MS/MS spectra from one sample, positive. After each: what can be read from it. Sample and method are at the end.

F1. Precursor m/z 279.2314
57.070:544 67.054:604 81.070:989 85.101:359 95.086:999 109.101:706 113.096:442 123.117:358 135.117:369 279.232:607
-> Ion formula C18H31O2+; adduct and structure open. Elutes at 17.6 min.
Peak formulas, by exact mass: 279.232 precursor; 135.117 C10H15+; 123.117 C9H15+; 113.096 C7H13O+; 109.101 C8H13+; 95.086 C7H11+; 85.101 C6H13+; 81.070 C6H9+; 67.054 C5H7+; 57.070 C4H9+

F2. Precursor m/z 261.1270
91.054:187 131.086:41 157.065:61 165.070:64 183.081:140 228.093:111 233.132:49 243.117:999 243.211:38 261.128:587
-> Ion formula C19H17O+; adduct and structure open. Elutes at 18.4 min.
Peak formulas, by exact mass: 261.128 precursor; 243.117 C19H15+ (loss of H2O); 233.132 C18H17+ (loss of CO); 228.093 C18H12+•; 183.081 C13H11O+ (loss of C6H6); 165.070 C13H9+ (loss of C6H8O); 157.065 C11H9O+; 131.086 C10H11+; 91.054 C7H7+

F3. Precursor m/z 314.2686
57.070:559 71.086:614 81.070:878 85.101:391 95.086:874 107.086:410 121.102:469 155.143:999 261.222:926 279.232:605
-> Ion formula C18H36NO3+; adduct and structure open. Elutes at 19.0 min.
Peak formulas, by exact mass: 279.232 C18H31O2+ (loss of H2O + NH3); 261.222 C18H29O+ (loss of 2 H2O + NH3); 155.143 C10H19O+; 121.102 C9H13+; 107.086 C8H11+; 95.086 C7H11+; 85.101 C6H13+; 81.070 C6H9+; 71.086 C5H11+; 57.070 C4H9+

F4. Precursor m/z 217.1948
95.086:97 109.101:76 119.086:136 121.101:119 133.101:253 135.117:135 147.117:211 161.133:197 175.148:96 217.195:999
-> Ion formula C16H25+; adduct and structure open. Elutes at 18.6 min.
Peak formulas, by exact mass: 217.195 precursor; 175.148 C13H19+ (loss of C3H6); 161.133 C12H17+ (loss of C4H8); 147.117 C11H15+ (loss of C5H10); 135.117 C10H15+ (loss of C6H10); 133.101 C10H13+ (loss of C6H12); 121.101 C9H13+ (loss of C7H12); 119.086 C9H11+ (loss of C7H14); 109.101 C8H13+; 95.086 C7H11+

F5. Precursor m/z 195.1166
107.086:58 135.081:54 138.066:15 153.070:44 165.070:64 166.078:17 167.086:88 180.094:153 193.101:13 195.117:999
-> Ion formula C15H15+; adduct and structure open. Elutes at 18.8 min.
Peak formulas, by exact mass: 195.117 precursor; 180.094 C14H12+•; 167.086 C13H11+ (loss of C2H4); 166.078 C13H10+•; 165.070 C13H9+ (loss of C2H6); 153.070 C12H9+ (loss of C3H6); 107.086 C8H11+ (loss of C7H4)

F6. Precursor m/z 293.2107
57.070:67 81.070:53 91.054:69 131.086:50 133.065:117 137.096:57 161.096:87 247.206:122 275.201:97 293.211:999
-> Ion formula C18H29O3+; adduct and structure open. Elutes at 18.0 min.
Peak formulas, by exact mass: 293.211 precursor; 275.201 C18H27O2+ (loss of H2O); 247.206 C17H27O+ (loss of CH2O2); 161.096 C11H13O+; 137.096 C9H13O+; 133.065 C9H9O+; 131.086 C10H11+; 91.054 C7H7+; 81.070 C6H9+; 57.070 C4H9+

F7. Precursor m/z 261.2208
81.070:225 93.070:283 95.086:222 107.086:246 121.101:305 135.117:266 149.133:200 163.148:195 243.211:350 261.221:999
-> Ion formula C18H29O+; adduct and structure open. Elutes at 17.6 min.
Peak formulas, by exact mass: 261.221 precursor; 243.211 C18H27+ (loss of H2O); 163.148 C12H19+ (loss of C6H10O); 149.133 C11H17+; 135.117 C10H15+; 121.101 C9H13+; 107.086 C8H11+; 95.086 C7H11+; 93.070 C7H9+; 81.070 C6H9+

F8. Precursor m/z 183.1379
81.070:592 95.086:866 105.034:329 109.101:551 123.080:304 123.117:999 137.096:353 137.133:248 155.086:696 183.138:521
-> C11H19O2+; most likely C11H18O2 as [M+H]+. No structure assigned. Elutes at 18.1 min.
Peak formulas, by exact mass: 183.138 precursor; 137.133 C10H17+ (loss of CH2O2); 137.096 C9H13O+ (loss of C2H6O); 123.117 C9H15+ (loss of C2H4O2); 123.080 C8H11O+ (loss of C3H8O); 109.101 C8H13+ (loss of C3H6O2); 95.086 C7H11+ (loss of C4H8O2); 81.070 C6H9+

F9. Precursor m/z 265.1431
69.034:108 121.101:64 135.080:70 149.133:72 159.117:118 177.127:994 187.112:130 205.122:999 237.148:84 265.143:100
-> Ion formula C15H21O4+; adduct and structure open. Class: Prenol lipids. Elutes at 17.5 min.
Peak formulas, by exact mass: 265.143 precursor; 237.148 C14H21O3+ (loss of CO); 205.122 C13H17O2+ (loss of C2H4O2); 187.112 C13H15O+ (loss of C2H6O3); 177.127 C12H17O+ (loss of C3H4O3); 159.117 C12H15+; 149.133 C11H17+; 135.080 C9H11O+; 121.101 C9H13+; 69.034 C4H5O+

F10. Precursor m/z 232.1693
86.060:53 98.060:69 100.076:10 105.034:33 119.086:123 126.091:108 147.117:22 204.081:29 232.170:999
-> C15H22NO+; most likely C15H21NO as [M+H]+. No structure assigned. Elutes at 17.9 min.
Peak formulas, by exact mass: 232.170 precursor; 147.117 C11H15+ (loss of C4H7NO); 126.091 C7H12NO+; 119.086 C9H11+; 105.034 C7H5O+; 100.076 C5H10NO+; 98.060 C5H8NO+; 86.060 C4H8NO+

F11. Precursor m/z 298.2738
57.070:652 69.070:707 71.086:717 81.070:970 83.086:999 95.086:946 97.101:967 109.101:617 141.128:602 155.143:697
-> Ion formula C18H36NO2+; adduct and structure open. Elutes at 18.9 min.
Peak formulas, by exact mass: 155.143 C10H19O+; 141.128 C9H17O+; 109.101 C8H13+; 97.101 C7H13+; 95.086 C7H11+; 83.086 C6H11+; 81.070 C6H9+; 71.086 C5H11+; 69.070 C5H9+; 57.070 C4H9+

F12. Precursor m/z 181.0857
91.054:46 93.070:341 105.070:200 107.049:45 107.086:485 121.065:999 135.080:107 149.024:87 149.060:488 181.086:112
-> Ion formula C10H13O3+; adduct and structure open. Elutes at 17.4 min.
Peak formulas, by exact mass: 181.086 precursor; 149.060 C9H9O2+ (loss of CH4O); 135.080 C9H11O+ (loss of CH2O2); 121.065 C8H9O+ (loss of C2H4O2); 107.086 C8H11+ (loss of C2H2O3); 107.049 C7H7O+ (loss of C3H6O2); 105.070 C8H9+ (loss of C2H4O3); 93.070 C7H9+ (loss of C3H4O3); 91.054 C7H7+ (loss of C3H6O3)

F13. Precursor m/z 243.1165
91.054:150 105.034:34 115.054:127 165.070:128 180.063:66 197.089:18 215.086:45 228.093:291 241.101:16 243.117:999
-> Ion formula C19H15+; adduct and structure open. Elutes at 18.4 min.
Peak formulas, by exact mass: 243.117 precursor; 228.093 C18H12+•; 215.086 C17H11+ (loss of C2H4); 165.070 C13H9+ (loss of C6H6); 115.054 C9H7+; 91.054 C7H7+
Candidates for C19H16O [M+H-H2O]+, with the chance of each: 0.08 1-naphthalen-1-yl-3-phenylprop-2-en-1-ol, OC(C=Cc1ccccc1)c1cccc2ccccc12; 0.06 3-naphthalen-2-yl-1-phenylprop-2-en-1-ol, OC(C=Cc1ccc2ccccc2c1)c1ccccc1; 0.05 1-naphthalen-2-yl-3-phenylprop-2-en-1-ol, OC(C=Cc1ccccc1)c1ccc2ccccc2c1; 0.81 something else

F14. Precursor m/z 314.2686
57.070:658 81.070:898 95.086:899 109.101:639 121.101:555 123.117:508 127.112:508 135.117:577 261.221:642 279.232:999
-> Ion formula C18H36NO3+; adduct and structure open. Elutes at 18.6 min.
Peak formulas, by exact mass: 279.232 C18H31O2+ (loss of H2O + NH3); 261.221 C18H29O+ (loss of 2 H2O + NH3); 135.117 C10H15+; 127.112 C8H15O+; 123.117 C9H15+; 121.101 C9H13+; 109.101 C8H13+; 95.086 C7H11+; 81.070 C6H9+; 57.070 C4H9+

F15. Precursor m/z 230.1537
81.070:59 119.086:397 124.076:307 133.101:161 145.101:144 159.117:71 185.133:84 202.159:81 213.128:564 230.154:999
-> C15H20NO+; most likely C15H19NO as [M+H]+. No structure assigned. Elutes at 18.1 min.
Peak formulas, by exact mass: 230.154 precursor; 213.128 C15H17O+ (loss of NH3); 202.159 C14H20N+ (loss of CO); 185.133 C14H17+ (loss of CH3NO); 159.117 C12H15+ (loss of C3H5NO); 145.101 C11H13+ (loss of C4H7NO); 133.101 C10H13+ (loss of C5H7NO); 124.076 C7H10NO+; 119.086 C9H11+; 81.070 C6H9+

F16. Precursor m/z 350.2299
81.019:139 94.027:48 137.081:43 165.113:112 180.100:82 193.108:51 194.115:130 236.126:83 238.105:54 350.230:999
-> C18H33NNaO4+; most likely C18H33NO4 as [M+Na]+. No structure assigned. Class: Fatty Acyls. Elutes at 18.2 min.
Peak formulas, by exact mass: 350.230 precursor; 238.105 C10H17NNaO4+; 236.126 C11H19NNaO3+; 194.115 C9H17NNaO2+; 180.100 C8H15NNaO2+; 165.113 C7H17O4+; 137.081 C5H13O4+; 94.027 C3H5NNaO+; 81.019 CH5O4+
Candidates for C18H33NO4 [M+Na]+, with the chance of each: 0.14 10-hydroxy-9-nitrooctadec-12-enal, CCCCCC=CCC(O)C(CCCCCCCC=O)[N+](=O)[O-]; 0.03 N,18-dihydroxy-18-oxooctadeca-6,9-dien-9-amine oxide, CCCCCC=CCC(=CCCCCCCCC(=O)O)[NH+]([O-])O; 0.83 something else

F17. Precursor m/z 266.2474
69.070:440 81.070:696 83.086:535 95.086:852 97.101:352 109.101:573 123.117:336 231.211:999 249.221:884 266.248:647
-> Ion formula C17H32NO+; adduct and structure open. Elutes at 19.1 min.
Peak formulas, by exact mass: 266.248 precursor; 249.221 C17H29O+ (loss of NH3); 231.211 C17H27+ (loss of H2O + NH3); 123.117 C9H15+; 109.101 C8H13+; 97.101 C7H13+; 95.086 C7H11+; 83.086 C6H11+; 81.070 C6H9+; 69.070 C5H9+

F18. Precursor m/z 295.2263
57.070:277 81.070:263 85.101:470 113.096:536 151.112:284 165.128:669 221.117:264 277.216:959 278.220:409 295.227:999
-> Ion formula C18H31O3+; adduct and structure open. Elutes at 17.8 min.
Peak formulas, by exact mass: 295.227 precursor; 277.216 C18H29O2+ (loss of H2O); 165.128 C11H17O+; 151.112 C10H15O+; 113.096 C7H13O+; 85.101 C6H13+; 81.070 C6H9+; 57.070 C4H9+

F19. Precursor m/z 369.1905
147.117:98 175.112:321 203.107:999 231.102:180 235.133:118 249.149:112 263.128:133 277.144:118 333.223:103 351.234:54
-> C19H29O7+; most likely C19H28O7 as [M+H]+. No structure assigned. Elutes at 17.8 min.
Peak formulas, by exact mass: 277.144 C16H21O4+ (loss of C3H8O3); 263.128 C15H19O4+; 249.149 C15H21O3+; 235.133 C14H19O3+; 203.107 C13H15O2+; 175.112 C12H15O+; 147.117 C11H15+

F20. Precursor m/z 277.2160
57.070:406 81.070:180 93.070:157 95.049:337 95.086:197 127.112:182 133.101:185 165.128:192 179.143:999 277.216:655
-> Ion formula C18H29O2+; adduct and structure open. Elutes at 18.1 min.
Peak formulas, by exact mass: 277.216 precursor; 179.143 C12H19O+ (loss of C6H10O); 165.128 C11H17O+; 133.101 C10H13+; 127.112 C8H15O+; 95.086 C7H11+; 95.049 C6H7O+; 93.070 C7H9+; 81.070 C6H9+; 57.070 C4H9+

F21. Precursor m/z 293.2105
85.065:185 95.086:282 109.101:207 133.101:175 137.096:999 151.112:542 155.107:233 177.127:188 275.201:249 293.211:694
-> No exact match. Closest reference: 8-hydroxy-8-(3-octyloxiran-2-yl)octanoic acid, CCCCCCCCC1OC1C(O)CCCCCCC(=O)O ([M+H-2H2O]+ 279.2319), shifted by +13.9793 (+O -H2). That gives C18H29O3+. The link is tentative. Elutes at 17.5 min.
Peak formulas, by exact mass: 293.211 precursor; 275.201 C18H27O2+ (loss of H2O); 177.127 C12H17O+; 155.107 C9H15O2+; 151.112 C10H15O+; 137.096 C9H13O+; 133.101 C10H13+; 109.101 C8H13+; 95.086 C7H11+; 85.065 C5H9O+

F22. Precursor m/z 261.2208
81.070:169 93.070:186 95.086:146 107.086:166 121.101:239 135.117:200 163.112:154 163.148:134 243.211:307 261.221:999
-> Ion formula C18H29O+; adduct and structure open. Elutes at 18.0 min.
Peak formulas, by exact mass: 261.221 precursor; 243.211 C18H27+ (loss of H2O); 163.148 C12H19+ (loss of C6H10O); 163.112 C11H15O+ (loss of C7H14); 135.117 C10H15+; 121.101 C9H13+; 107.086 C8H11+; 95.086 C7H11+; 93.070 C7H9+; 81.070 C6H9+

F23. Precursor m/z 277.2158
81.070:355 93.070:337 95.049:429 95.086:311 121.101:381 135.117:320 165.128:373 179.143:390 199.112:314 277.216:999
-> Ion formula C18H29O2+; adduct and structure open. Elutes at 17.6 min.
Peak formulas, by exact mass: 277.216 precursor; 179.143 C12H19O+ (loss of C6H10O); 165.128 C11H17O+; 135.117 C10H15+; 121.101 C9H13+; 95.086 C7H11+; 95.049 C6H7O+; 93.070 C7H9+; 81.070 C6H9+

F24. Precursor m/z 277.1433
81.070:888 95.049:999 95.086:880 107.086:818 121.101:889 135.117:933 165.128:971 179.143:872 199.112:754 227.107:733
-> Ion formula C16H21O4+; adduct and structure open. Elutes at 17.6 min.
Peak formulas, by exact mass: 227.107 C15H15O2+ (loss of CH6O2); 199.112 C14H15O+ (loss of C2H6O3); 179.143 C12H19O+ (loss of C4H2O3); 165.128 C11H17O+; 135.117 C10H15+; 121.101 C9H13+; 107.086 C8H11+; 95.086 C7H11+; 95.049 C6H7O+; 81.070 C6H9+

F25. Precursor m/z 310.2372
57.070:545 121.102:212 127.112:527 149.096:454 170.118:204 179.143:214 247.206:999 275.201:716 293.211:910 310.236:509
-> Unassigned. Elutes at 18.7 min.

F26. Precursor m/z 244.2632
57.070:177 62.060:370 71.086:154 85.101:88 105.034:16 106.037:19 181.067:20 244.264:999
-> C15H34NO+; most likely C15H33NO as [M+H]+. No structure assigned. Elutes at 17.6 min.
Peak formulas, by exact mass: 244.264 precursor; 85.101 C6H13+; 71.086 C5H11+; 62.060 C2H8NO+; 57.070 C4H9+
Candidates for C15H33NO [M+H]+, with the chance of each: 0.16 2-(tridecan-2-ylamino)ethanol, CCCCCCCCCCCC(C)NCCO; 0.84 something else

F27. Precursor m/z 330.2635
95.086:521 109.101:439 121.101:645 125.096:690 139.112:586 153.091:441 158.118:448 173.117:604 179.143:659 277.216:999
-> Ion formula C18H36NO4+; adduct and structure open. Elutes at 17.8 min.
Peak formulas, by exact mass: 277.216 C18H29O2+ (loss of 2 H2O + NH3); 179.143 C12H19O+; 173.117 C9H17O3+; 158.118 C8H16NO2+; 153.091 C9H13O2+; 139.112 C9H15O+; 125.096 C8H13O+; 121.101 C9H13+; 109.101 C8H13+; 95.086 C7H11+

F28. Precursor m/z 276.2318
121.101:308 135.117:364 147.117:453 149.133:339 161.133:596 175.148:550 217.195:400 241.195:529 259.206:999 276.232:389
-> Ion formula C18H30NO+; adduct and structure open. Elutes at 17.8 min.
Peak formulas, by exact mass: 276.232 precursor; 259.206 C18H27O+ (loss of NH3); 241.195 C18H25+ (loss of H2O + NH3); 217.195 C16H25+ (loss of C2H5NO); 175.148 C13H19+; 161.133 C12H17+; 149.133 C11H17+; 147.117 C11H15+; 135.117 C10H15+; 121.101 C9H13+

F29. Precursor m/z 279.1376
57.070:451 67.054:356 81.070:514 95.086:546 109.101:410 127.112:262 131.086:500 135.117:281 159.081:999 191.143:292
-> Tentative composition C19H19O2+. Elutes at 18.4 min.
Peak formulas, by exact mass: 159.081 C11H11O+; 131.086 C10H11+; 109.101 C8H13+; 95.086 C7H11+; 81.070 C6H9+; 67.054 C5H7+; 57.070 C4H9+

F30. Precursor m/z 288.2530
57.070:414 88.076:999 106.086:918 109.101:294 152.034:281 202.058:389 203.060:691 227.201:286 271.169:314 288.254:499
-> Ion formula C16H34NO3+; adduct and structure open. Elutes at 17.8 min.
Peak formulas, by exact mass: 288.254 precursor; 227.201 C14H27O2+ (loss of C2H7NO); 109.101 C8H13+; 106.086 C4H12NO2+; 88.076 C4H10NO+; 57.070 C4H9+
Candidates for C16H33NO3 [M+H]+, with the chance of each: 0.44 Lauryl diethanolamide, CCCCCCCCCCCC(=O)N(CCO)CCO; 0.56 something else

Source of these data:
Mass spectrometer: Q Exactive HF
Run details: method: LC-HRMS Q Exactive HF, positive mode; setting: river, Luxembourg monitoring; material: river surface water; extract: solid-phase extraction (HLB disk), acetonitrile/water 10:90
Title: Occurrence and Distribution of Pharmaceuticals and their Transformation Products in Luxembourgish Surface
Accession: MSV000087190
